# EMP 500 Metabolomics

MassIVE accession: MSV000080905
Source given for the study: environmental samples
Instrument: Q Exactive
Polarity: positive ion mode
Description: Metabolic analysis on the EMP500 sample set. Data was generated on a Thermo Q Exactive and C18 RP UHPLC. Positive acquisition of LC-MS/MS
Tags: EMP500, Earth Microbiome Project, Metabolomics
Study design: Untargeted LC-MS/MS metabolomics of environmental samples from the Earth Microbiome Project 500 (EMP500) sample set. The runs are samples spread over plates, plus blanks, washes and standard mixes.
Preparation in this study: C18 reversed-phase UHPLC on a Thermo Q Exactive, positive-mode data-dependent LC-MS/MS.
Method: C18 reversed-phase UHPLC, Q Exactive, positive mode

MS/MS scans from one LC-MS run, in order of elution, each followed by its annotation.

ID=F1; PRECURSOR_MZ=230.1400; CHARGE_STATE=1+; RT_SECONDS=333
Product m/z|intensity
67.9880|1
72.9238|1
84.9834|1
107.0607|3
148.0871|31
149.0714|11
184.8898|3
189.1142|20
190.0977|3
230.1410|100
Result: Ion formula C12H16N5+; adduct and structure open.
Peak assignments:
107.0607 C6H7N2+
148.0871 C8H10N3+
189.1142 C10H13N4+
230.1410 C12H16N5+ precursor

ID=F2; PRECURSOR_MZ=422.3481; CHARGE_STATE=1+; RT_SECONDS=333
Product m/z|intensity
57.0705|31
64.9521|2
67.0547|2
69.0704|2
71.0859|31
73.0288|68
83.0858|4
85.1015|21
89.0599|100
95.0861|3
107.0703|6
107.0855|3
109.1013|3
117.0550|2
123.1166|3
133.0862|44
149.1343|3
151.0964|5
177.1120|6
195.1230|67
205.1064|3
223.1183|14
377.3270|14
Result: C22H48NO6+; most likely C22H44O6 as [M+NH4]+. No structure assigned.
Structure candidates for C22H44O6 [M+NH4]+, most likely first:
CCCCCCCCCCCCCOCCOCCOCCOCCOC=O (in silico) 20%
not listed 80%
Peak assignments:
57.0705 C4H9+
71.0859 C5H11+
73.0288 C3H5O2+
85.1015 C6H13+
107.0703 C4H11O3+
151.0964 C6H15O4+
195.1230 C8H19O5+
223.1183 C9H19O6+
377.3270 C21H45O5+

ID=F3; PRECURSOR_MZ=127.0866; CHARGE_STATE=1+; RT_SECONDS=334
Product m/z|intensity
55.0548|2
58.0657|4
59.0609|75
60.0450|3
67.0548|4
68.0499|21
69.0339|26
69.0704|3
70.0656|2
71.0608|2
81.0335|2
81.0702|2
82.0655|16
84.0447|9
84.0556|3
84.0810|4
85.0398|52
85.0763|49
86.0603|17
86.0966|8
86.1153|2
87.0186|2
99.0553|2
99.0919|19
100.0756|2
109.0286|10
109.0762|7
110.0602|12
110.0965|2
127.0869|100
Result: C6H11N2O+; most likely C6H10N2O as [M+H]+. No structure assigned.
Structure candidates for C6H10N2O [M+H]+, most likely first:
2,4-dimethyl-4,5-dihydro-1H-pyrimidin-6-one, CC1=NC(C)CC(=O)N1 51%
2,5-dimethyl-4,5-dihydro-1H-pyrimidin-6-one, CC1=NCC(C)C(=O)N1 12%
2-methyl-1,4,5,6-tetrahydro-1,3-diazepin-7-one, CC1=NCCCC(=O)N1 5%
not listed 32%
Peak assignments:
58.0657 C3H8N+
59.0609 C2H7N2+
60.0450 C2H6NO+
67.0548 C5H7+
68.0499 C4H6N+
69.0339 C4H5O+
69.0704 C5H9+
82.0655 C5H8N+
84.0447 C4H6NO+
84.0810 C5H10N+
85.0398 C3H5N2O+
85.0763 C4H9N2+
86.0603 C4H8NO+
99.0919 C5H11N2+
109.0762 C6H9N2+
110.0602 C6H8NO+
127.0869 C6H11N2O+ precursor

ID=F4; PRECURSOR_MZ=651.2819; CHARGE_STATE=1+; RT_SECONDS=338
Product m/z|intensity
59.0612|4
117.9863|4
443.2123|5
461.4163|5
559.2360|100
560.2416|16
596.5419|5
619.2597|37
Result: No annotation.

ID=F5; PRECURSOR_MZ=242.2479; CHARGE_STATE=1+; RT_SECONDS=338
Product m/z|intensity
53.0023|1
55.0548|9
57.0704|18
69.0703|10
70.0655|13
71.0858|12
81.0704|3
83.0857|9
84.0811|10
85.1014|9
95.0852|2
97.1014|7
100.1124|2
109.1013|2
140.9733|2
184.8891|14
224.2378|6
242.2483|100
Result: C15H32NO+; most likely C15H31NO as [M+H]+. No structure assigned.
Peak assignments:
55.0548 C4H7+
57.0704 C4H9+
69.0703 C5H9+
70.0655 C4H8N+
71.0858 C5H11+
81.0704 C6H9+
83.0857 C6H11+
84.0811 C5H10N+
85.1014 C6H13+
95.0852 C7H11+
97.1014 C7H13+
100.1124 C6H14N+
109.1013 C8H13+
224.2378 C15H30N+
242.2483 C15H32NO+ precursor

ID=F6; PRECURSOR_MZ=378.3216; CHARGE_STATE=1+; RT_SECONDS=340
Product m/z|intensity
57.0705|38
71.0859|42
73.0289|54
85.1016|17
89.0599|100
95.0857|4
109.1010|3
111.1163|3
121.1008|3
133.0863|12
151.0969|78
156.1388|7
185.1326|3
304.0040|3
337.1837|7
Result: Ion formula C20H44NO5+; adduct and structure open.
Peak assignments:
57.0705 C4H9+
71.0859 C5H11+
73.0289 C3H5O2+
85.1016 C6H13+
95.0857 C7H11+
151.0969 C6H15O4+
156.1388 C9H18NO+

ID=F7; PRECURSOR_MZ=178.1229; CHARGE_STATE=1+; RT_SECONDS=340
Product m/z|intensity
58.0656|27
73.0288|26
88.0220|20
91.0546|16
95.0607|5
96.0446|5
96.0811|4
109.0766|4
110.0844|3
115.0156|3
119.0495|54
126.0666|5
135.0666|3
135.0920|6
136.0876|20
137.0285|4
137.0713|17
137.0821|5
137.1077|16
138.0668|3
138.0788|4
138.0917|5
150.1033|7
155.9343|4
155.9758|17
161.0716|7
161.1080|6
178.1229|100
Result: Ion formula C11H16NO+; adduct and structure open.
Structure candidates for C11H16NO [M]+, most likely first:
trimethyl(phenacyl)azanium, C[N+](C)(C)CC(=O)c1ccccc1 40%
(2-formylphenyl)methyl-trimethylazanium, C[N+](C)(C)Cc1ccccc1C=O 14%
(3-formylphenyl)methyl-trimethylazanium, C[N+](C)(C)Cc1cccc(C=O)c1 10%
(4-formylphenyl)methyl-trimethylazanium, C[N+](C)(C)Cc1ccc(C=O)cc1 3%
not listed 33%
Peak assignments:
58.0656 C3H8N+
91.0546 C7H7+
96.0446 C5H6NO+
96.0811 C6H10N+
119.0495 C8H7O+
136.0876 C9H12O+•
138.0917 C8H12NO+
150.1033 C10H14O+•
178.1229 C11H16NO+ precursor

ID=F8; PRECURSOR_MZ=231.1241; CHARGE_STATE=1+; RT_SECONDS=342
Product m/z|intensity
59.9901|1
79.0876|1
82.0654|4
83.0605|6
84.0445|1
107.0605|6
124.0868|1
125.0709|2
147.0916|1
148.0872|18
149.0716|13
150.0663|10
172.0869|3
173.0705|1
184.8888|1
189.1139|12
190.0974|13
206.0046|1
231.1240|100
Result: Ion formula C12H15N4O+; adduct and structure open.
Peak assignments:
82.0654 C5H8N+
83.0605 C4H7N2+
84.0445 C4H6NO+
107.0605 C6H7N2+
124.0868 C6H10N3+
125.0709 C6H9N2O+
147.0916 C9H11N2+
148.0872 C8H10N3+
149.0716 C8H9N2O+
150.0663 C7H8N3O+
172.0869 C10H10N3+
173.0705 C10H9N2O+
189.1139 C10H13N4+
190.0974 C10H12N3O+
231.1240 C12H15N4O+ precursor

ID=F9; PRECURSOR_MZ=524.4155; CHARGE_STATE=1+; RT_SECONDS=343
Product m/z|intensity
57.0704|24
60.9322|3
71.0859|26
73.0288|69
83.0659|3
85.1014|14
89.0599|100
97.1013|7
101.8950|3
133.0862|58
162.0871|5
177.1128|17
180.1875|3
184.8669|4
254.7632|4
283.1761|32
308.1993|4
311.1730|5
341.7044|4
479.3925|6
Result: C27H58NO8+; most likely C27H54O8 as [M+NH4]+. No structure assigned. Class: Carboxylic acids and derivatives.
Structure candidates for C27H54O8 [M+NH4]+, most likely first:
CCCCCCCCCCCCCCOCCOCCOCCOCCOCCOCCOC=O (in silico) 14%
not listed 86%
Peak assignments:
57.0704 C4H9+
71.0859 C5H11+
73.0288 C3H5O2+
85.1014 C6H13+
97.1013 C7H13+
283.1761 C12H27O7+
479.3925 C26H55O7+

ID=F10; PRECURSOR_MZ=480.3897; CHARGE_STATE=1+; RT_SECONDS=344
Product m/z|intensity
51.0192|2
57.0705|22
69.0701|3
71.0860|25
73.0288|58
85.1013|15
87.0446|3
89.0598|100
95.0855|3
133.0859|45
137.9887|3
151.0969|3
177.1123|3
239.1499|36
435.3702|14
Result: C25H54NO7+; most likely C25H50O7 as [M+NH4]+. No structure assigned. Class: Carboxylic acids and derivatives.
Structure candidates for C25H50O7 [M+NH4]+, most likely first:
CCCCCCCCCCCCCCOCCOCCOCCOCCOCCOC=O (in silico) 11%
CCCCCCCCCCCCCOCCOCCOCCOCCOCCOC(C)=O 5%
not listed 84%
Peak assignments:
57.0705 C4H9+
71.0860 C5H11+
73.0288 C3H5O2+
85.1013 C6H13+
239.1499 C10H23O6+
435.3702 C24H51O6+

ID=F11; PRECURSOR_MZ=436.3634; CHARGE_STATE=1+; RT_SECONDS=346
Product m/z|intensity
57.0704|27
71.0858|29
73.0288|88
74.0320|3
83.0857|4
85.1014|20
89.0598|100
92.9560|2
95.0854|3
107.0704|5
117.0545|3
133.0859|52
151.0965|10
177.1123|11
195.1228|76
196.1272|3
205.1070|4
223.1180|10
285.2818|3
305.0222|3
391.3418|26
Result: C23H50NO6+; most likely C23H46O6 as [M+NH4]+. No structure assigned.
Structure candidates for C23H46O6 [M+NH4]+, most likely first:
CCCCCCCCCCCCCCOCCOCCOCCOCCOC=O (in silico) 21%
not listed 79%
Peak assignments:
57.0704 C4H9+
71.0858 C5H11+
73.0288 C3H5O2+
83.0857 C6H11+
85.1014 C6H13+
107.0704 C4H11O3+
151.0965 C6H15O4+
195.1228 C8H19O5+
223.1180 C9H19O6+
391.3418 C22H47O5+

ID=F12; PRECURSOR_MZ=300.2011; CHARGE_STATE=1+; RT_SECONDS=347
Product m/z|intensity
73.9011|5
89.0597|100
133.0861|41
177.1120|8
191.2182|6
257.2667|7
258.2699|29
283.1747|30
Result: Best structure, with high confidence: Hexaethylene glycol, OCCOCCOCCOCCOCCOCCO (C12H26O7, [M+NH4]+).
Structure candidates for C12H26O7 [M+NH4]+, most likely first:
Hexaethylene glycol, OCCOCCOCCOCCOCCOCCO 91%
not listed 9%
Peak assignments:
89.0597 C4H9O2+ from *CCOCCO
133.0861 C6H13O3+ from *CCOCCOCCO
283.1747 C12H27O7+

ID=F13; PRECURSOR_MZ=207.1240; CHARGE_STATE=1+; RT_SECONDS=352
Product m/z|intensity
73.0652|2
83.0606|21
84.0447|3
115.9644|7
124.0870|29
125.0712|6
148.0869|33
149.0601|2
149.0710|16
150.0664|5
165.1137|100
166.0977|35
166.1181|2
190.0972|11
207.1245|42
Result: Ion formula C10H15N4O+; adduct and structure open.
Peak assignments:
83.0606 C4H7N2+
124.0870 C6H10N3+
125.0712 C6H9N2O+
148.0869 C8H10N3+
149.0710 C8H9N2O+
150.0664 C7H8N3O+
165.1137 C8H13N4+
166.0977 C8H12N3O+
190.0972 C10H12N3O+
207.1245 C10H15N4O+ precursor

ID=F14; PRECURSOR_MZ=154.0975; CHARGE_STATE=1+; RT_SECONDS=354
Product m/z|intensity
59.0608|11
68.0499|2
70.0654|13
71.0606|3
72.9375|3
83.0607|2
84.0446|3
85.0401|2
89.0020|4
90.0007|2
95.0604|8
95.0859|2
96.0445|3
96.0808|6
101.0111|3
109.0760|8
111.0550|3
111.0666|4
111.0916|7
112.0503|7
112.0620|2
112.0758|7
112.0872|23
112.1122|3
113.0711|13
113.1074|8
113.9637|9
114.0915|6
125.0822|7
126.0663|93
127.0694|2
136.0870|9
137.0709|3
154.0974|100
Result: C7H12N3O+; most likely C7H11N3O as [M+H]+. No structure assigned.
Structure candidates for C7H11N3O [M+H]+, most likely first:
N-Acetylhistamine, CC(=O)NCCc1c[nH]cn1 23%
not listed 77%
Peak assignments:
59.0608 C2H7N2+
70.0654 C4H8N+
95.0604 C5H7N2+
96.0808 C6H10N+
109.0760 C6H9N2+
111.0916 C6H11N2+
112.0503 C4H6N3O+
112.0758 C6H10NO+
112.0872 C5H10N3+
113.0711 C5H9N2O+
114.0915 C6H12NO+
126.0663 C5H8N3O+
136.0870 C7H10N3+
154.0974 C7H12N3O+ precursor

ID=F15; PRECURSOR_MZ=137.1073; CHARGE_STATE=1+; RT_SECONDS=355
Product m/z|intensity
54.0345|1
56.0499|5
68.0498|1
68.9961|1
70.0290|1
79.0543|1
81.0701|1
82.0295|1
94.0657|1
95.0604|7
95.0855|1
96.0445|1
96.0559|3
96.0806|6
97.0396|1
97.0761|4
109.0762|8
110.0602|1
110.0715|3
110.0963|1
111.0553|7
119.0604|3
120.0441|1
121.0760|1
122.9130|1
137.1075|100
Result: Ion formula C8H13N2+; adduct and structure open.
Peak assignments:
54.0345 C3H4N+
56.0499 C3H6N+
68.0498 C4H6N+
79.0543 C6H7+
81.0701 C6H9+
94.0657 C6H8N+
95.0604 C5H7N2+
95.0855 C7H11+
96.0806 C6H10N+
97.0761 C5H9N2+
109.0762 C6H9N2+
110.0963 C7H12N+
121.0760 C7H9N2+
137.1075 C8H13N2+ precursor

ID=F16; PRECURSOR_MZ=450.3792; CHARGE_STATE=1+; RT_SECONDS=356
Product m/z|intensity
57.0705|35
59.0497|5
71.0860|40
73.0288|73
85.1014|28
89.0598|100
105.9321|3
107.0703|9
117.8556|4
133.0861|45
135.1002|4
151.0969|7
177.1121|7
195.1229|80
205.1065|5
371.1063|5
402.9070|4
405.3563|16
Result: C24H52NO6+; most likely C24H48O6 as [M+NH4]+. No structure assigned.
Structure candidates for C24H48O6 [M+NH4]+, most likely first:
CCCCCCCCCCCCCCCOCCOCCOCCOCCOC=O (in silico) 20%
not listed 80%
Peak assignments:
57.0705 C4H9+
59.0497 C3H7O+
71.0860 C5H11+
73.0288 C3H5O2+
85.1014 C6H13+
107.0703 C4H11O3+
151.0969 C6H15O4+
195.1229 C8H19O5+
205.1065 C9H17O5+
405.3563 C23H49O5+

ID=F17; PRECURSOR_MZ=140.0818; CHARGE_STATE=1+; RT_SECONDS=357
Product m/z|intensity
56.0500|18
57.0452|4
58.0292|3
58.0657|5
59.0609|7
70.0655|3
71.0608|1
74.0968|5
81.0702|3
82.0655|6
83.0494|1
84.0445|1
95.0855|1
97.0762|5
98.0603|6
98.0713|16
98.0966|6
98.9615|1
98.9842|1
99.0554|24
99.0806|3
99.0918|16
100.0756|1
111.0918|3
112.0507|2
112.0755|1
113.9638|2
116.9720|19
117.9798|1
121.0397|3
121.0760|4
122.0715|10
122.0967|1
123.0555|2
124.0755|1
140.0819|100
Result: Ion formula C6H10N3O+; adduct and structure open.
Peak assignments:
56.0500 C3H6N+
57.0452 C2H5N2+
58.0292 C2H4NO+
58.0657 C3H8N+
59.0609 C2H7N2+
70.0655 C4H8N+
82.0655 C5H8N+
83.0494 C5H7O+
84.0445 C4H6NO+
97.0762 C5H9N2+
98.0603 C5H8NO+
98.0713 C4H8N3+
99.0554 C4H7N2O+
100.0756 C5H10NO+
112.0507 C4H6N3O+
122.0715 C6H8N3+
123.0555 C6H7N2O+
140.0819 C6H10N3O+ precursor

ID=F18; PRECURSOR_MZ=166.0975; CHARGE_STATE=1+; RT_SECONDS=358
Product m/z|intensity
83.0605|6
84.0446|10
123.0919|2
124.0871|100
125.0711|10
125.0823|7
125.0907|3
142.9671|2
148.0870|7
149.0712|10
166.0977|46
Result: C8H12N3O+; most likely C8H11N3O as [M+H]+. No structure assigned.
Structure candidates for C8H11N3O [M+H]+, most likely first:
N-(2,5-dimethylpyrimidin-4-yl)acetamide, CC(=O)Nc1nc(C)ncc1C (in silico) 9%
CC(=O)Nc1cnc(C)nc1C (in silico) 4%
CC(=O)Nc1nc(C)cnc1C (in silico) 4%
not listed 83%
Peak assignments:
83.0605 C4H7N2+
84.0446 C4H6NO+
124.0871 C6H10N3+
125.0711 C6H9N2O+
148.0870 C8H10N3+
149.0712 C8H9N2O+
166.0977 C8H12N3O+ precursor
